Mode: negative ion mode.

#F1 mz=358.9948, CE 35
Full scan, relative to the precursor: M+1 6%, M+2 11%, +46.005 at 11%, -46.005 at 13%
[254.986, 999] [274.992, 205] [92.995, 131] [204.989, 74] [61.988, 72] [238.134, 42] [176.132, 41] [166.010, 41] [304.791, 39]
Unassigned. It comes off at 8.6 min.

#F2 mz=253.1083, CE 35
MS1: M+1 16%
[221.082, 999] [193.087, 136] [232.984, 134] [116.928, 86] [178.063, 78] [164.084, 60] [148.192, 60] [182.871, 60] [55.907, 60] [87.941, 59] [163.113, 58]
Ion formula C13H17O5-; adduct and structure open. It comes off at 9.0 min.
Assigned peaks: 221.082 C12H13O4- (loss of CH4O); 193.087 C11H13O3- (loss of C2H4O2); 163.113 C11H15O- (loss of C2H2O4)

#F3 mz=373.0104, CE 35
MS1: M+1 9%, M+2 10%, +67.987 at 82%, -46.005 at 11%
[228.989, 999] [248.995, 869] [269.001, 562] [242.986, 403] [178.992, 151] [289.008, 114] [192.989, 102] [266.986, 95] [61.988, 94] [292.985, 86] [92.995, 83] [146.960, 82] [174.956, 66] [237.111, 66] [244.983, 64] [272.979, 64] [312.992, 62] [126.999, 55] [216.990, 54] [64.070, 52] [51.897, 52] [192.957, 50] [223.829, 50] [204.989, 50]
No confident match or formula. It comes off at 9.1 min.

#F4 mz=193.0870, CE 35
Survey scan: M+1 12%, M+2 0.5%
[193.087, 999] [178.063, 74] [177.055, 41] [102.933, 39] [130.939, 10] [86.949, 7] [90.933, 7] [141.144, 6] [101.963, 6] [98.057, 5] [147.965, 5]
Likely formula C11H14O3 ([M-H]-, ion C11H13O3-). It comes off at 9.2 min.
Assigned peaks: 193.087 C11H13O3- (precursor); 178.063 C10H10O3-•; 177.055 C10H9O3- (loss of CH4)

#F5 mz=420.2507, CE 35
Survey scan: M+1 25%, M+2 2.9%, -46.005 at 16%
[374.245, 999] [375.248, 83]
Ion formula C22H34N3O5-; adduct and structure open. Likely class: Benzene and substituted derivatives. It comes off at 9.4 min.
Assigned peaks: 374.245 C21H32N3O3- (loss of CH2O2)

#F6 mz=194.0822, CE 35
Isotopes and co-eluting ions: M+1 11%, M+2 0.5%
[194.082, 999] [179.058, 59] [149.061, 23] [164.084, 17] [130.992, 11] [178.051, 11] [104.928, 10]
Likely formula C10H13NO3 ([M-H]-, ion C10H12NO3-). It comes off at 9.7 min.
Ranked candidates for C10H13NO3 [M-H]-: 2-tert-butyl-4-nitrophenol, CC(C)(C)c1cc([N+](=O)[O-])ccc1O: 15%; none of these: 85%
Assigned peaks: 194.082 C10H12NO3- (precursor); 179.058 C9H9NO3-•; 178.051 C9H8NO3- (loss of CH4); 149.061 C9H9O2- (loss of CH3NO)

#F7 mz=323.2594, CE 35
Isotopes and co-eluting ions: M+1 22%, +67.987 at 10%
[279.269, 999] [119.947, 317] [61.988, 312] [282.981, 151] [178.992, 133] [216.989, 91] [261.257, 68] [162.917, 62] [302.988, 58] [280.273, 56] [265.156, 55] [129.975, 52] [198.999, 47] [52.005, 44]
Ion formula C20H35O3-; adduct and structure open. It comes off at 9.7 min.
Assigned peaks: 279.269 C19H35O- (loss of CO2)

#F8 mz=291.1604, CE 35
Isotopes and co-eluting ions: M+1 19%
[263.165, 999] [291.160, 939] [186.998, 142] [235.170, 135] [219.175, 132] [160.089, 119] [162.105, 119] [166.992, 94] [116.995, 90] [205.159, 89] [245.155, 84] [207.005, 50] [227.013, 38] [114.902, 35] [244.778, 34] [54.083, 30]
Ion formula C17H23O4-; adduct and structure open. It comes off at 9.8 min.
Assigned peaks: 291.160 C17H23O4- (precursor); 263.165 C16H23O3- (loss of CO); 245.155 C16H21O2- (loss of CH2O2); 235.170 C15H23O2- (loss of C2O2); 219.175 C15H23O- (loss of C2O3); 205.159 C14H21O- (loss of C3H2O3); 162.105 C11H14O-•; 160.089 C11H12O-•

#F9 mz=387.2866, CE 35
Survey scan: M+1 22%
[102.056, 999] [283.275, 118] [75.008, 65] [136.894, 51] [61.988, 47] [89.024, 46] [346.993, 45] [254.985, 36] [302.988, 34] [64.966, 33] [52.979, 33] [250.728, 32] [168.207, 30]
Ion formula C20H39N2O5-; adduct and structure open. It comes off at 9.9 min.
Ranked candidates for C19H38N2O3 [M+HCOO]-: Lauramidopropyl betaine, CCCCCCCCCCCC(=O)NCCC[N+](C)(C)CC(=O)[O-]: 18%; none of these: 82%
Assigned peaks: 283.275 C17H35N2O-; 102.056 C4H8NO2-; 89.024 C3H5O3-; 75.008 C2H3O3-

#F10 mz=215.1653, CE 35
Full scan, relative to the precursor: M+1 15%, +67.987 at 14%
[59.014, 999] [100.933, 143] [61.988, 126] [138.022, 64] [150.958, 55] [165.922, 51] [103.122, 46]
Ion formula C12H23O3-; adduct and structure open. It comes off at 10.0 min.
Assigned peaks: 59.014 C2H3O2-

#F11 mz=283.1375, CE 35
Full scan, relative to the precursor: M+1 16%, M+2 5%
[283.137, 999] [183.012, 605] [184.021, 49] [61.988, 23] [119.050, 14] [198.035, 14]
Likely formula C15H24O3S ([M-H]-, ion C15H23O3S-). Likely class: Benzene and substituted derivatives. It comes off at 10.1 min.
Ranked candidates for C15H24O3S [M-H]-: 4-nonan-2-ylbenzenesulfonic acid, CCCCCCCC(C)c1ccc(S(=O)(=O)O)cc1: 10%; 4-(4,6-dimethylheptan-2-yl)benzenesulfonic acid, CC(C)CC(C)CC(C)c1ccc(S(=O)(=O)O)cc1: 4%; none of these: 86%
Assigned peaks: 283.137 C15H23O3S- (precursor); 183.012 C8H7O3S-

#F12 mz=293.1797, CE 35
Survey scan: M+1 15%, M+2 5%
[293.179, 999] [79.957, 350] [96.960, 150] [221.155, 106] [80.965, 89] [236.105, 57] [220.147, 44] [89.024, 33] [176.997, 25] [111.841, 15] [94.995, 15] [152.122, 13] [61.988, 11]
Likely formula C14H30O4S ([M-H]-, ion C14H29O4S-). It comes off at 10.2 min.
Ranked candidates for C14H30O4S [M-H]-: Myristyl sulfate, CCCCCCCCCCCCCCOS(=O)(=O)O: 30%; sodium-tetradecyl-sulfate, CCCCC(CC)CCC(CC(C)C)OS(=O)(=O)O: 3%; none of these: 67%
Assigned peaks: 293.179 C14H29O4S- (precursor); 221.155 C14H21O2- (loss of H8O2S); 96.960 HO4S-; 89.024 C3H5O3-; 80.965 HO3S-

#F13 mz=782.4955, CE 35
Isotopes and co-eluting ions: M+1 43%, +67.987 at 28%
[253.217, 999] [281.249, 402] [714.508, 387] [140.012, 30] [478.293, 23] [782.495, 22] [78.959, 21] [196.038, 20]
Lipid PE 34:2 (C39H74NO8P, [M-H+HCOONa]-); chains and positions are not fixed. Another ion of the same compound would help confirm this. It comes off at 10.2 min.
Assigned peaks: 782.495 C40H74NNaO10P- (precursor); 714.508 C39H73NO8P- (loss of CHNaO2); 281.249 C18H33O2-; 253.217 C16H29O2-

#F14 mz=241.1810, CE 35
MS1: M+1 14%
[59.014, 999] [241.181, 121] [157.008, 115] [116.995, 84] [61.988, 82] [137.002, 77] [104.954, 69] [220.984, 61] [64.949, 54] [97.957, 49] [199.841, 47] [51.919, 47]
Likely formula C14H26O3 ([M-H]-, ion C14H25O3-). It comes off at 10.2 min.
Assigned peaks: 241.181 C14H25O3- (precursor); 59.014 C2H3O2-

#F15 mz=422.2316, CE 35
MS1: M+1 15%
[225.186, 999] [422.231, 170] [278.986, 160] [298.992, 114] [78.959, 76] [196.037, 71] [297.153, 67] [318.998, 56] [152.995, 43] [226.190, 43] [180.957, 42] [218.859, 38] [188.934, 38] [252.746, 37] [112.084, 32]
Level 3: LPE 14:1 | C19H38NO7P | [M-H]-. It comes off at 10.2 min.
Assigned peaks: 422.231 C19H37NO7P- (precursor); 225.186 C14H25O2-; 196.037 C5H11NO5P-; 152.995 C3H6O5P-; 78.959 O3P-

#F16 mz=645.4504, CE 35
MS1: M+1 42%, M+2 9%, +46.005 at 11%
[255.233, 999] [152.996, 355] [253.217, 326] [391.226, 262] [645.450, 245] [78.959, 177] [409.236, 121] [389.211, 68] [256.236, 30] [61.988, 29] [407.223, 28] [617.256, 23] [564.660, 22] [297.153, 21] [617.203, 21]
Lipid: PA 16:0_16:1 (C35H67O8P, [M-H]-). It comes off at 10.2 min.
Assigned peaks: 645.450 C35H66O8P- (precursor); 409.236 C19H38O7P-; 391.226 C19H36O6P-; 255.233 C16H31O2-; 253.217 C16H29O2-; 152.996 C3H6O5P-; 78.959 O3P-

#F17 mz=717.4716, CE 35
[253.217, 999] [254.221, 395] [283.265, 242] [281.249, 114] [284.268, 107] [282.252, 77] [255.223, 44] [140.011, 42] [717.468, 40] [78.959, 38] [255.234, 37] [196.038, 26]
Ion formula C38H70O10P-; adduct and structure open. Likely class: Glycerophospholipids. It comes off at 10.2 min.
Assigned peaks: 717.468 C38H70O10P- (precursor); 281.249 C18H33O2-; 253.217 C16H29O2-

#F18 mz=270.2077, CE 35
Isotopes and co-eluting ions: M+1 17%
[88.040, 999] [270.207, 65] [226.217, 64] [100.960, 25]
Likely formula C15H29NO3 ([M-H]-, ion C15H28NO3-). Likely class: Carboxylic acids and derivatives. It comes off at 10.3 min.
Ranked candidates for C15H29NO3 [M-H]-: N-Dodecanoyl-N-methylglycine, CCCCCCCCCCCC(=O)N(C)CC(=O)O: 16%; 2-(dodecanoylamino)propanoic acid, CCCCCCCCCCCC(=O)NC(C)C(=O)O: 14%; none of these: 70%
Assigned peaks: 270.207 C15H28NO3- (precursor); 226.217 C14H28NO- (loss of CO2); 88.040 C3H6NO2-

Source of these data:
Sample origin: Vibrio cholerae
Acquired on: Thermo Fusion Orbitrap
Study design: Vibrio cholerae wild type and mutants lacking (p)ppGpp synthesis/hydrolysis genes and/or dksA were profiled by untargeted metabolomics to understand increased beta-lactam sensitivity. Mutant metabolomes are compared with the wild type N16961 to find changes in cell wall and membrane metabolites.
Sample: strain: N16961 background; method: rp neg; material: bacterial cells; sample source: Bacterial origin; factor: mutanat
Project: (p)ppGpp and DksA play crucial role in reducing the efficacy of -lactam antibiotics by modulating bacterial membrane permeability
